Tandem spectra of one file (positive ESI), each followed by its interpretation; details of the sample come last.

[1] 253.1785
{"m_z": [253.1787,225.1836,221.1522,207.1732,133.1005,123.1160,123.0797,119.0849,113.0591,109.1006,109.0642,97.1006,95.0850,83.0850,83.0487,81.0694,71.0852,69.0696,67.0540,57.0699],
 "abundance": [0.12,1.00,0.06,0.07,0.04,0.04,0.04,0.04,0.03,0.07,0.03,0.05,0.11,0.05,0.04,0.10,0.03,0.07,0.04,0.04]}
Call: Fragment formulas: 225.1836 C14H25O2+, 95.0850 C7H11+, 81.0694 C6H9+. Composition C15H25O3+; not identified further. Estimated probability 1.00. Observed at 9.9 min.

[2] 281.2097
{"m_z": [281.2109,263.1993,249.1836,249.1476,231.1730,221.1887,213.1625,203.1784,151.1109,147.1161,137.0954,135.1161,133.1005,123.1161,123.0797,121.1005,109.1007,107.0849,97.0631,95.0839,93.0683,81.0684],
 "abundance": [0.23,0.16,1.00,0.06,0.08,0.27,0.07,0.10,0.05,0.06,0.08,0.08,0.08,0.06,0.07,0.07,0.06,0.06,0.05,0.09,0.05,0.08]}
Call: Main product ions: 263.1993 C17H27O2+, 249.1836 C16H25O2+, 221.1887 C15H25O+, 203.1784 C15H23+. Level 3: related to the [M+H]+ ion of Methyl jasmonate, CCC=CCC1C(=O)CCC1CC(=O)OC, with +C4H8 (+56.0626 Da). 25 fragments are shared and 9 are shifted. So [M+H]+ of C17H28O3. Treat the relationship as a lead only. Observed at 9.9 min.

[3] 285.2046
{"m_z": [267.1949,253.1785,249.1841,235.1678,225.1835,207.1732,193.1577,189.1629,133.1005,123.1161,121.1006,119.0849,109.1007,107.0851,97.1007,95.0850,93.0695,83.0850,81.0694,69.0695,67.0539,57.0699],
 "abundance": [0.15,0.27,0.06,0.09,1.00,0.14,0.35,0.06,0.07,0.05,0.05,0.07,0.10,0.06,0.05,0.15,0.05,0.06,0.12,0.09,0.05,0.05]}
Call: Main product ions: 253.1785 C15H25O3+, 225.1835 C14H25O2+, 193.1577 C13H21O+, 95.0850 C7H11+. Composition C16H29O4+; not identified further. Estimated probability 1.00. Observed at 9.9 min.

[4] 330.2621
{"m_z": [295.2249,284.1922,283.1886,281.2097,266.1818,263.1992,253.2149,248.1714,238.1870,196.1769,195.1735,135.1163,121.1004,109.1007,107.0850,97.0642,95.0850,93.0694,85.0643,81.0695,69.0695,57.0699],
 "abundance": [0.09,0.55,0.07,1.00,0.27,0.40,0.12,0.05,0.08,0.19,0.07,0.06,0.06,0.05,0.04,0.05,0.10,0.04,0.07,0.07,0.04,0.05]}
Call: Fragments: 281.2097 C17H29O3+, 263.1992 C17H27O2+. Ion C18H36NO4+, likely [M+NH4]+ of C18H32O4; structure open. Estimated probability 0.99. Observed at 9.9 min.

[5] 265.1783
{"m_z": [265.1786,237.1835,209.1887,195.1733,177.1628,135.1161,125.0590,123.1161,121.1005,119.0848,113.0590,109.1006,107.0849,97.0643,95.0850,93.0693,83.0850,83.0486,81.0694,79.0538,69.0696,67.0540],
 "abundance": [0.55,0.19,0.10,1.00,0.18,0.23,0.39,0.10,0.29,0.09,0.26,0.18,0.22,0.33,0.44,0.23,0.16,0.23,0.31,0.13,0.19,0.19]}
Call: Peaks explained: 195.1733 C13H23O+, 125.0590 C7H9O2+, 95.0850 C7H11+. Composition C16H25O3+; not identified further. Estimated probability 1.00. Observed at 9.9 min.

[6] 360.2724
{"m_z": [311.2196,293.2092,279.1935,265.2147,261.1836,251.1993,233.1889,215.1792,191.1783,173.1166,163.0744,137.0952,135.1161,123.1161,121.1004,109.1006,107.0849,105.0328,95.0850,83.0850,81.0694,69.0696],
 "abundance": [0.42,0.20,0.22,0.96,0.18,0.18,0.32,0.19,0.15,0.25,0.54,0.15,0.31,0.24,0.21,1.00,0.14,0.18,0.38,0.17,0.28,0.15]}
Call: Peaks explained: 265.2147 C17H29O2+, 163.0744 C10H11O2+, 109.1006 C8H13+. Ion C19H38NO5+, likely [M+NH4]+ of C19H34O5; structure open. Estimated probability 0.97. Observed at 10.0 min.

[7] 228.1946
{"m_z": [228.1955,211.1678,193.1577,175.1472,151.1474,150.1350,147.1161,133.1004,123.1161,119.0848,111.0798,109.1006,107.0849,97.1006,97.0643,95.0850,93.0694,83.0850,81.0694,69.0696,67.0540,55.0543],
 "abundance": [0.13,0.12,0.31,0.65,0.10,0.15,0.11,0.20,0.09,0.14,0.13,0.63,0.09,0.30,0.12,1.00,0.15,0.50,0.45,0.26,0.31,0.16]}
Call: Assigned ions: 175.1472 C13H19+, 109.1006 C8H13+, 95.0850 C7H11+. Composition C13H26NO2+; not identified further. Likely class: Fatty Acyls. Estimated probability 1.00. Observed at 10.0 min.

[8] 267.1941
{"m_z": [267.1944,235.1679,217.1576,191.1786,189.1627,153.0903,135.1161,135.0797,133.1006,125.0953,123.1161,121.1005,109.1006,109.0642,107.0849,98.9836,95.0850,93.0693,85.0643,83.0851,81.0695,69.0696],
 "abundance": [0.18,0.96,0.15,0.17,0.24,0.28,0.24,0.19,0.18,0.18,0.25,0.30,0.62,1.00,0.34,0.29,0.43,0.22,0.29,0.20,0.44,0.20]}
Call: Main product ions: 235.1679 C15H23O2+, 109.1006 C8H13+, 109.0642 C7H9O+, 81.0695 C6H9+. Composition C16H27O3+; not identified further. Estimated probability 0.99. Observed at 10.0 min.

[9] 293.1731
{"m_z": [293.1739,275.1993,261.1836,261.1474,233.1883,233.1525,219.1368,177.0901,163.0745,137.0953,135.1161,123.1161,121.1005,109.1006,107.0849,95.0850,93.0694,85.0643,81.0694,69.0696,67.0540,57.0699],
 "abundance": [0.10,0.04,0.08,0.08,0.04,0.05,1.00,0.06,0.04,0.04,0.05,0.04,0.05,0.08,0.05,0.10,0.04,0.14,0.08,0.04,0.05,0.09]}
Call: Assigned ions: 219.1368 C14H19O2+, 95.0850 C7H11+, 85.0643 C5H9O+, 57.0699 C4H9+. Composition C17H25O4+; not identified further. Estimated probability 1.00. Observed at 10.0 min.

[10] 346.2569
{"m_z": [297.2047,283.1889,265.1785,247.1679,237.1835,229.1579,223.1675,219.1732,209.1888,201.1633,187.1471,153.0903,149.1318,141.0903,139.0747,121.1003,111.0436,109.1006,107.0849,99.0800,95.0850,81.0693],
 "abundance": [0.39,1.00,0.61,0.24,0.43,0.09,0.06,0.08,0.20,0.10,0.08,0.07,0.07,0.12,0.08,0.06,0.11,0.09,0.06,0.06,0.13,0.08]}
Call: Main product ions: 283.1889 C16H27O4+, 265.1785 C16H25O3+. Composition C18H36NO5+; not identified further. Estimated probability 1.00. Observed at 10.0 min.

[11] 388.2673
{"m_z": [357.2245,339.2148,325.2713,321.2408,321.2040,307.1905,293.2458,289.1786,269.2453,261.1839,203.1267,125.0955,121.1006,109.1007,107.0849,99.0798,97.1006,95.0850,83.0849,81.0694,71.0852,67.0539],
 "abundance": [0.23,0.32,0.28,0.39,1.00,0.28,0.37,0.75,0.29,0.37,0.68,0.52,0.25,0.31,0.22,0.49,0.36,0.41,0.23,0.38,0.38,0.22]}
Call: Fragments: 321.2040 C19H29O4+, 289.1786 C18H25O3+, 203.1267 C10H19O4+, 125.0955 C8H13O+, 99.0798 C6H11O+, 95.0850 C7H11+. Ion C20H38NO6+, likely [M+NH4]+ of C20H34O6; structure open. Estimated probability 0.98. Observed at 10.0 min.

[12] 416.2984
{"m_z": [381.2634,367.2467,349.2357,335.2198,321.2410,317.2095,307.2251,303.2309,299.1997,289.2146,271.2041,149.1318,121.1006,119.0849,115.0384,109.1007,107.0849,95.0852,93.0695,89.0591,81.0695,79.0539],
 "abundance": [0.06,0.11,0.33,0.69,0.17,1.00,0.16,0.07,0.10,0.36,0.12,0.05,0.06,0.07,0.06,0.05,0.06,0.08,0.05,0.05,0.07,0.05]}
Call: Main product ions: 335.2198 C20H31O4+, 317.2095 C20H29O3+, 289.2146 C19H29O2+. Ion C22H42NO6+, likely [M+NH4]+ of C22H38O6; structure open. Estimated probability 0.98. Observed at 10.0 min.

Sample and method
Source given for the study: environmental samples
Material: algae extract 15% in marine DOM
Method: laboratory 30
Extract: PPL solid-phase extraction
Project: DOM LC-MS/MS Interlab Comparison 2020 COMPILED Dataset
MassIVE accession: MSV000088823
